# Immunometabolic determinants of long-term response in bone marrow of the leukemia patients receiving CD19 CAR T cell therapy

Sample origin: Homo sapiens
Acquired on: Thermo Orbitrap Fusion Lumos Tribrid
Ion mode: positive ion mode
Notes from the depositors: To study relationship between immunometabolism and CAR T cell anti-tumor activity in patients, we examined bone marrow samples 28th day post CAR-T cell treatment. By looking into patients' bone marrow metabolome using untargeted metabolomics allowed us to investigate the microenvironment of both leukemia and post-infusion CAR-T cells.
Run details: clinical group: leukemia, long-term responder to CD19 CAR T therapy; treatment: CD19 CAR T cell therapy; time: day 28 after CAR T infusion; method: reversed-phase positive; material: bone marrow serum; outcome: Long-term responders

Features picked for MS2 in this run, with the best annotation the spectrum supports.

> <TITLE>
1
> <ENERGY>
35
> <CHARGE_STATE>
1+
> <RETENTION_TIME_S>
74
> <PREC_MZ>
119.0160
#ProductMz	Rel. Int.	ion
41.038	29	C3H5+
43.018	11	C2H3O+
44.979	19	CHS+
45.033	4	C2H5O+
46.995	88	CH3S+
49.010	72	CH5S+
55.018	34	C3H3O+
55.054	5	C4H7+
57.987	8
58.065	22
58.995	10	C2H3S+
59.068	7
59.073	11
60.003	3
60.076	5
61.010	10	C2H5S+
72.080	5
73.010	16	C3H5S+
73.028	92	C3H5O2+
74.990	51	C2H3OS+
75.026	12	C3H7S+
77.005	100	C2H5OS+
91.054	25
116.966	4
119.016	21	precursor
//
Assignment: The ion is best explained as C4H7O2S+.

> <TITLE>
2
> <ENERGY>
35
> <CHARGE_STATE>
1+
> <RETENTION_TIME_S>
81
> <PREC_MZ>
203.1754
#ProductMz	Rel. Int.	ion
84.080	9	C5H10N+
85.088	11
102.091	100	C5H12NO+
//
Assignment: Composition C10H23N2O2+; not identified further. (p = 0.96)

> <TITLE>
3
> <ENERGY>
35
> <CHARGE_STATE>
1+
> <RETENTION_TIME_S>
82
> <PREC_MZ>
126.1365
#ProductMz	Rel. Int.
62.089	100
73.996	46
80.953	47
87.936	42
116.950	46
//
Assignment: No confident match or formula.

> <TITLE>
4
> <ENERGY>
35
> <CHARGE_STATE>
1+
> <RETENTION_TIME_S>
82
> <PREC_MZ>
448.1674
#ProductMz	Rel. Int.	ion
70.029	12	C3H4NO+
80.948	7
84.044	75	C4H6NO+
87.055	36	C3H7N2O+
88.039	16	C3H6NO2+
98.024	8	C4H4NO2+
102.055	87	C4H8NO2+
115.050	7	C4H7N2O2+
126.136	26
130.049	8	C5H8NO3+
150.133	8
157.060	24	C6H9N2O3+
170.100	26
171.076	16	C7H11N2O3+
181.060	24	C8H9N2O3+
185.056	18	C7H9N2O4+
187.071	70	C7H11N2O4+
199.071	30	C8H11N2O4+
205.081	13	C7H13N2O5+
209.055	8	C9H9N2O4+
216.097	57	C8H14N3O4+
220.932	25
226.082	43	C9H12N3O4+
227.065	16	C9H11N2O5+
241.082	8
244.092	100	C9H14N3O5+
247.123	7
373.136	8
//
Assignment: C16H26N5O10+; most likely C16H25N5O10 as [M+H]+. No structure assigned. Class: Polypeptides. (p = 0.99).
Structure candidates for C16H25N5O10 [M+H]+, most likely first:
- 0.17 NC(=O)CC(N)C(=O)NC(CCC(=O)O)C(=O)NC(CCC(=O)O)C(=O)NCC(=O)O (in silico)
- 0.83 not listed

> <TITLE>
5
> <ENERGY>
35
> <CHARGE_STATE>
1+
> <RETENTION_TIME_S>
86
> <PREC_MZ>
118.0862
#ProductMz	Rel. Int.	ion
55.054	37	C4H7+
57.057	4
72.081	100	C4H10N+
//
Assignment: Composition C5H12NO2+; not identified further. Class: Carboxylic acids and derivatives. (p = 1.00)

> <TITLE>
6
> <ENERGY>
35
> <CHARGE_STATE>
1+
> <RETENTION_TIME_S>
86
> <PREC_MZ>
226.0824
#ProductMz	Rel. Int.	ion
69.044	3
91.054	4	C7H7+
95.024	7	C4H3N2O+
112.050	100	C4H6N3O+
//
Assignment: Composition C9H12N3O4+; not identified further. (p = 1.00).
Structure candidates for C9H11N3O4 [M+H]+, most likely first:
- 0.16 3'-deoxy-3',4'-didehydro-cytidine, Nc1ccn(C2OC(CO)=CC2O)c(=O)n1
- 0.15 Ancitabine, N=c1ccn2c(n1)OC1C(O)C(CO)OC12
- 0.11 Nc1ccn(C2CC(O)C(C=O)O2)c(=O)n1
- 0.58 not listed

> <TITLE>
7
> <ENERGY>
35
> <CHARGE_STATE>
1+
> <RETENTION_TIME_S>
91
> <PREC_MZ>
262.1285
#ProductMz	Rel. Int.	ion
55.054	14	C4H7+
57.033	8	C3H5O+
59.036	9
69.033	24	C4H5O+
72.081	100	C4H10N+
81.033	5	C5H5O+
84.081	68	C5H10N+
85.028	27	C4H5O2+
86.096	10	C5H12N+
87.031	32
97.028	25	C5H5O2+
99.044	6	C5H7O2+
102.091	19	C5H12NO+
112.039	24	C5H6NO2+
114.091	14	C6H12NO+
118.086	36	C5H12NO2+
126.091	6	C7H12NO+
127.039	15	C6H7O3+
130.086	25	C6H12NO2+
137.045	22
143.057	10
150.091	7	C9H12NO+
154.086	5	C8H12NO2+
161.068	6
198.112	13	C10H16NO3+
216.123	33	C10H18NO4+
244.118	19	C11H18NO5+
262.128	18	precursor
//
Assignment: Composition C11H20NO6+; not identified further. Class: Carboxylic acids and derivatives. (p = 1.00)

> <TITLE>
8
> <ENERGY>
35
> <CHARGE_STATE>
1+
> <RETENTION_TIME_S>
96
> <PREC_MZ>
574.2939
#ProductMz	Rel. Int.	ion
70.065	32	C4H8N+
72.081	90	C4H10N+
84.044	13	C4H6NO+
102.055	14	C4H8NO2+
112.087	14	C5H10N3+
115.086	11	C5H11N2O+
116.070	18	C5H10NO2+
129.102	34	C6H13N2O+
133.061	9	C4H9N2O3+
142.097	13	C6H12N3O+
158.092	36	C6H12N3O2+
169.061	33	C7H9N2O3+
172.071	7	C6H10N3O3+
175.119	65	C6H15N4O2+
181.060	9	C8H9N2O3+
198.087	26	C8H12N3O3+
238.082	20
243.145	13	C10H19N4O3+
255.109	23
257.161	13	C11H21N4O3+
283.103	18
301.114	13
314.182	9
354.177	17	C15H24N5O5+
371.202	9
372.187	9	C15H26N5O6+
445.251	11	C17H33N8O6+
574.293	100	precursor
//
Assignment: C22H40N9O9+; most likely C22H39N9O9 as [M+H]+. No structure assigned. (p = 0.99)

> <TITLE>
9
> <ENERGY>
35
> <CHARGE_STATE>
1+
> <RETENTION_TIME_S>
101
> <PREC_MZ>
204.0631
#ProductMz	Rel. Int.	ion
43.018	4	C2H3O+
60.044	3
60.081	11
85.028	100	C4H5O2+
//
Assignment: Composition C9H11NNaO3+; not identified further. This ion alone may not settle the call. (p = 0.97)

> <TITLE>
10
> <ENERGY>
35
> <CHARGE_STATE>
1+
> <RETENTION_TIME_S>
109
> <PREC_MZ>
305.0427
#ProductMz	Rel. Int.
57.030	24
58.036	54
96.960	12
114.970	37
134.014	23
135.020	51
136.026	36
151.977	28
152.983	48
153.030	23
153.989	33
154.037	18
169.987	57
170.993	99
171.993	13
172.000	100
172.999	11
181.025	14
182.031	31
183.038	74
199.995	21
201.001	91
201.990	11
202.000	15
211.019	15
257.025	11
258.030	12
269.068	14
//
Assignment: No confident match or formula.

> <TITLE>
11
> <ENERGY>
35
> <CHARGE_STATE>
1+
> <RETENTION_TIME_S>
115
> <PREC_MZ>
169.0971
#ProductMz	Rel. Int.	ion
41.039	4
43.018	21	C2H3O+
55.054	7	C4H7+
55.934	14
63.942	5
65.950	5
67.054	9	C5H7+
68.982	4
70.040	5
79.054	10	C6H7+
80.945	11
81.070	22	C6H9+
81.945	27
82.014	5
82.942	4
86.993	6
95.060	18	C5H7N2+
95.085	6	C7H11+
96.961	4
99.955	5
100.024	4
109.064	12	C7H9O+
114.971	8
116.966	11
117.966	15
123.091	100	C7H11N2+
128.019	10
169.097	17	precursor
//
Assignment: C8H13N2O2+; most likely C8H12N2O2 as [M+H]+. No structure assigned. (p = 0.96)

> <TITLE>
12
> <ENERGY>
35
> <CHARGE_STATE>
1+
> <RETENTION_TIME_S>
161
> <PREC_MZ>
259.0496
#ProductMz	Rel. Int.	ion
55.029	5	C2H3N2+
71.990	8	C2H2NS+
74.023	8	C2H4NO2+
90.000	6	C2H4NOS+
99.001	15	C3H3N2S+
116.027	30	C3H6N3S+
125.004	34	C4H3N3S+•
126.012	100	C4H4N3S+
140.999	4
144.022	74	C4H6N3OS+
259.049	4	precursor
//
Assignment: C8H11N4O4S+; most likely C8H10N4O4S as [M+H]+. No structure assigned. (p = 0.95).
Structure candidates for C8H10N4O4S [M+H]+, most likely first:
- 0.20 CON=C(C(=O)NCC(=O)O)c1csc(N)n1 (in silico)
- 0.04 Nc1nc(C(C=O)=NOCC(N)C(=O)O)cs1
- 0.76 not listed

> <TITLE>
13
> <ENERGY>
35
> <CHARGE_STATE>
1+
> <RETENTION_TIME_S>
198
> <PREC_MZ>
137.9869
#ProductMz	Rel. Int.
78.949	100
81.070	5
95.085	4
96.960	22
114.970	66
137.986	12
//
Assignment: Not annotated.

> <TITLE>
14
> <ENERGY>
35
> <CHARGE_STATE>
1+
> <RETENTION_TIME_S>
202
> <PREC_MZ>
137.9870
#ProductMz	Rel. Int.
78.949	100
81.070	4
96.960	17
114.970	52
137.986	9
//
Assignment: No confident match or formula.

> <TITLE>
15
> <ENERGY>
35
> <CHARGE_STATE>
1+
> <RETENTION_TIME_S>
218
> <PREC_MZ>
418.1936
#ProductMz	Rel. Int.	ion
55.054	3
72.080	100	C4H10N+
84.044	26	C4H6NO+
87.055	13	C3H7N2O+
102.055	14	C4H8NO2+
113.070	4	C5H9N2O+
115.050	18	C4H7N2O2+
118.086	66	C5H12NO2+
125.071	4
127.050	3
129.102	46	C6H13N2O+
133.060	7	C4H9N2O3+
141.065	18	C6H9N2O2+
153.066	5	C7H9N2O2+
157.096	3
159.075	3
169.060	65	C7H9N2O3+
175.107	40	C7H15N2O3+
181.060	13	C8H9N2O3+
187.071	7	C7H11N2O4+
198.087	28	C8H12N3O3+
226.083	3
232.129	18	C9H18N3O4+
238.082	20	C10H12N3O4+
244.093	3
255.108	11	C10H15N4O4+
283.103	13	C11H15N4O5+
354.177	5	C15H24N5O5+
//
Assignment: C16H28N5O8+; most likely C16H27N5O8 as [M+H]+. No structure assigned. (p = 0.99).
Structure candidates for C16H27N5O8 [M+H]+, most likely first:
- 0.21 CC(C)C(NC(=O)CNC(=O)CNC(=O)CNC(=O)C(N)CCC(=O)O)C(=O)O (in silico)
- 0.79 not listed

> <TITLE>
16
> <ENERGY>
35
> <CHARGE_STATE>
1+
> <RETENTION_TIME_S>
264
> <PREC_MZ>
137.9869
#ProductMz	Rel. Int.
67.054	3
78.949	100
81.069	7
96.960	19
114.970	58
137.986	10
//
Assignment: No confident match or formula.

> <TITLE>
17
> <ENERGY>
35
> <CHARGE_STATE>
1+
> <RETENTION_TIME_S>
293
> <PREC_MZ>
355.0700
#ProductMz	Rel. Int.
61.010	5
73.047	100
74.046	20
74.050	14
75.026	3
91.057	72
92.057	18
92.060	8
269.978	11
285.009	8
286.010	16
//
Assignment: No confident match or formula.

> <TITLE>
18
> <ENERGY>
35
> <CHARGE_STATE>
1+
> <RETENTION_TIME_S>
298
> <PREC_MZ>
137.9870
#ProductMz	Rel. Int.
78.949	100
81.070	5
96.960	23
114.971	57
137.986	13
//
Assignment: Unknown.

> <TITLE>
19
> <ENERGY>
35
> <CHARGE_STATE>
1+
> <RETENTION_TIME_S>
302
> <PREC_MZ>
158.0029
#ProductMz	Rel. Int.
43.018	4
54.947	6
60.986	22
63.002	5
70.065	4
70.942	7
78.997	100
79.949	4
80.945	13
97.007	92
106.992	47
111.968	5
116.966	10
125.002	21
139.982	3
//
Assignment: Not annotated.

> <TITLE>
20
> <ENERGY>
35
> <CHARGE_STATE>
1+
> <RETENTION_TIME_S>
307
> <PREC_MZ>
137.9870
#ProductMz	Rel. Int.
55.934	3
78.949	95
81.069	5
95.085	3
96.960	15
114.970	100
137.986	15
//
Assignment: Not annotated.

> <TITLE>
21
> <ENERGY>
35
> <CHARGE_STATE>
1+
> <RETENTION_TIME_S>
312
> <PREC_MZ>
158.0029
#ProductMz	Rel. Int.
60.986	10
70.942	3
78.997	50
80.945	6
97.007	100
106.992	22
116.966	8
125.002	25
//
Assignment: No confident match or formula.

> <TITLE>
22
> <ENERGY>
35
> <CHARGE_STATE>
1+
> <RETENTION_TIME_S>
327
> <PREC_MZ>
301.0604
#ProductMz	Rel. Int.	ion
55.029	3
71.990	4
90.000	4	C2H4NOS+
99.001	9	C3H3N2S+
112.003	7	C4H2NO3+
116.027	24	C3H6N3S+
125.004	53	C4H3N3S+•
126.012	100	C4H4N3S+
127.019	15	C4H5N3S+•
140.999	10
144.022	67	C4H6N3OS+
156.022	6	C5H6N3OS+
238.015	4
269.034	6	C9H9N4O4S+
301.059	3	precursor
//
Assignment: C10H13N4O5S+; most likely C10H12N4O5S as [M+H]+. No structure assigned. (p = 0.95)
